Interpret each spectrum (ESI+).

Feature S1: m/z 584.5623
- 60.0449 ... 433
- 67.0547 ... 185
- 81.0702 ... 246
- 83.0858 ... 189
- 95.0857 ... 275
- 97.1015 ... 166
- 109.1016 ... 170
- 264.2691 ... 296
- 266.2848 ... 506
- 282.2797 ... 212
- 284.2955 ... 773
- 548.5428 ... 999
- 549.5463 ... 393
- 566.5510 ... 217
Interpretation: C36H74NO4+; most likely C36H73NO4 as [M+H]+. No structure assigned. Class: Sphingolipids. Estimated probability 0.99. RT = 399 s.
Assigned peaks: 60.0449 = C2H6NO+ | 67.0547 = C5H7+ | 81.0702 = C6H9+ | 83.0858 = C6H11+ | 95.0857 = C7H11+ | 97.1015 = C7H13+ | 109.1016 = C8H13+ | 264.2691 = C18H34N+ | 266.2848 = C18H36N+ | 282.2797 = C18H36NO+ | 284.2955 = C18H38NO+ | 548.5428 = C36H70NO2+ | 566.5510 = C36H72NO3+

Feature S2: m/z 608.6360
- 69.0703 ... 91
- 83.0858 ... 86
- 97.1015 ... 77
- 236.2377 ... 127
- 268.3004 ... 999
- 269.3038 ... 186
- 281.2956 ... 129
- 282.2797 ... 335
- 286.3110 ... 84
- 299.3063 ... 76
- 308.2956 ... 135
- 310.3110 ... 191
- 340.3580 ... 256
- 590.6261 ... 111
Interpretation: C40H82NO2+; most likely C40H81NO2 as [M+H]+. No structure assigned. Estimated probability 0.74. RT = 424 s.
Assigned peaks: 69.0703 = C5H9+ | 83.0858 = C6H11+ | 97.1015 = C7H13+ | 236.2377 = C16H30N+ | 268.3004 = C18H38N+ | 282.2797 = C18H36NO+ | 286.3110 = C18H40NO+ | 308.2956 = C20H38NO+ | 310.3110 = C20H40NO+ | 340.3580 = C22H46NO+ | 590.6261 = C40H80NO+
Chance of each structure for C40H81NO2 [M+H]+: 0.14 N-[(2S,3R)-3-hydroxyoctadecan-2-yl]docosanamide, CCCCCCCCCCCCCCCCCCCCCC(=O)NC(C)C(O)CCCCCCCCCCCCCCC | 0.86 not listed

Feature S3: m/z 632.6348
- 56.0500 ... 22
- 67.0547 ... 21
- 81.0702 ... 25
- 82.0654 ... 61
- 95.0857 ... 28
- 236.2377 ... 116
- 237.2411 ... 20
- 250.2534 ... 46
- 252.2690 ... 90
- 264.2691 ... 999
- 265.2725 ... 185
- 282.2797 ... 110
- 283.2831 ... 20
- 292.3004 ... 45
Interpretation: ceramide; Cer 18:1;O2/24:0; C42H83NO3; [M+H-H2O]+. RT = 395 s.
Assigned peaks: 82.0654 = C5H8N+ | 236.2377 = C16H30N+ | 250.2534 = C17H32N+ | 252.2690 = C17H34N+ | 264.2691 = C18H34N+ | 282.2797 = C18H36NO+ | 292.3004 = C20H38N+

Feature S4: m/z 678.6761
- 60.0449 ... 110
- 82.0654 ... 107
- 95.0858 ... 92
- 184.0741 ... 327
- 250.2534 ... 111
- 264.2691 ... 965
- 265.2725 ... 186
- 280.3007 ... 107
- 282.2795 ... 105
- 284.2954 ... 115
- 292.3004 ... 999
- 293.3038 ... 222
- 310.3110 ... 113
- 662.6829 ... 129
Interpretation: Lipid: Cer 44:1;O2 (C44H87NO3, [M+H]+). RT = 397 s.
Assigned peaks: 60.0449 = C2H6NO+ | 82.0654 = C5H8N+ | 95.0858 = C7H11+ | 250.2534 = C17H32N+ | 264.2691 = C18H34N+ | 280.3007 = C19H38N+ | 282.2795 = C18H36NO+ | 284.2954 = C18H38NO+ | 292.3004 = C20H38N+ | 310.3110 = C20H40NO+

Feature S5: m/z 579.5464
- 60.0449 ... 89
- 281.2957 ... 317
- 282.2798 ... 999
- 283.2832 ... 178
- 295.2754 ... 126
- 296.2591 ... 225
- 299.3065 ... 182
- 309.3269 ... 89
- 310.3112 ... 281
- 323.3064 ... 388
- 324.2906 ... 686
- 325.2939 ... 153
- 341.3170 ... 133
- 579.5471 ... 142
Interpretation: C36H71N2O3+; most likely C36H70N2O3 as [M+H]+. No structure assigned. Estimated probability 0.84. RT = 405 s.
Assigned peaks: 60.0449 = C2H6NO+ | 281.2957 = C18H37N2+ | 282.2798 = C18H36NO+ | 295.2754 = C18H35N2O+ | 296.2591 = C18H34NO2+ | 299.3065 = C18H39N2O+ | 309.3269 = C20H41N2+ | 310.3112 = C20H40NO+ | 323.3064 = C20H39N2O+ | 324.2906 = C20H38NO2+ | 341.3170 = C20H41N2O2+ | 579.5471 = C36H71N2O3+ precursor
Chance of each structure for C36H70N2O3 [M+H]+: 0.13 CCCCCCCCCCCCCCCC(=O)NCCN(C(C)=O)C(=O)CCCCCCCCCCCCCCC (in silico) | 0.03 CCCCCCCCCCCCCCCC(=O)N(CCNC(C)=O)C(=O)CCCCCCCCCCCCCCC (in silico) | 0.84 not listed

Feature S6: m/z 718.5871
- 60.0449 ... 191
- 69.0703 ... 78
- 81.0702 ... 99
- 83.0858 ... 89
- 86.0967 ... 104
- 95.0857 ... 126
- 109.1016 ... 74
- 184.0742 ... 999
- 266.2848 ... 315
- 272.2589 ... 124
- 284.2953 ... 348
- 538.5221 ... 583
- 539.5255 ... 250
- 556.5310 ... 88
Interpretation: Formula only (level 4): C40H79NO9, [M+H]+. RT = 403 s.
Assigned peaks: 60.0449 = C2H6NO+ | 69.0703 = C5H9+ | 81.0702 = C6H9+ | 83.0858 = C6H11+ | 86.0967 = C5H12N+ | 95.0857 = C7H11+ | 109.1016 = C8H13+ | 184.0742 = C9H12O4+• | 266.2848 = C18H36N+ | 272.2589 = C16H34NO2+ | 284.2953 = C18H38NO+ | 538.5221 = C34H68NO3+ | 556.5310 = C34H70NO4+

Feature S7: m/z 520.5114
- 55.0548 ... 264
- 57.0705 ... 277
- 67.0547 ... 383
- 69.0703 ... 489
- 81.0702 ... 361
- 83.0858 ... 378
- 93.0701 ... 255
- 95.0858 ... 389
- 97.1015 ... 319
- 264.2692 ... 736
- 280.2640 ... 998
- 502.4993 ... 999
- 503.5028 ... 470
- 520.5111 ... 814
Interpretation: Composition C34H66NO2+; not identified further. Estimated probability 0.99. RT = 422 s.
Assigned peaks: 55.0548 = C4H7+ | 57.0705 = C4H9+ | 67.0547 = C5H7+ | 69.0703 = C5H9+ | 81.0702 = C6H9+ | 83.0858 = C6H11+ | 93.0701 = C7H9+ | 95.0858 = C7H11+ | 97.1015 = C7H13+ | 264.2692 = C18H34N+ | 280.2640 = C18H34NO+ | 502.4993 = C34H64NO+ | 520.5111 = C34H66NO2+ precursor

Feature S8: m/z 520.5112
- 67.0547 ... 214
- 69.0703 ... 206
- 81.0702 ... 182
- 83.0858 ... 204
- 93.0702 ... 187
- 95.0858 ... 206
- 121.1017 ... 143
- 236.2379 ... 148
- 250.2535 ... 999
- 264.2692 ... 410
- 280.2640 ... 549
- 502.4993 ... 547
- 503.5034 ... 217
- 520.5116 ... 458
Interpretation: Lipid: Cer 34:1;O2 (C34H67NO3, [M+H-H2O]+). Sum composition; the individual chains are not resolved. RT = 398 s.
Assigned peaks: 67.0547 = C5H7+ | 69.0703 = C5H9+ | 81.0702 = C6H9+ | 83.0858 = C6H11+ | 93.0702 = C7H9+ | 95.0858 = C7H11+ | 121.1017 = C9H13+ | 236.2379 = C16H30N+ | 250.2535 = C17H32N+ | 264.2692 = C18H34N+ | 280.2640 = C18H34NO+ | 502.4993 = C34H64NO+ | 520.5116 = C34H66NO2+ precursor

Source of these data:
Organism: Mus musculus
Acquired on: Q-Exactive
Genotype: Apoe knockout
Material: feces
Dataset: ApoEKO IHC mousegut
Repository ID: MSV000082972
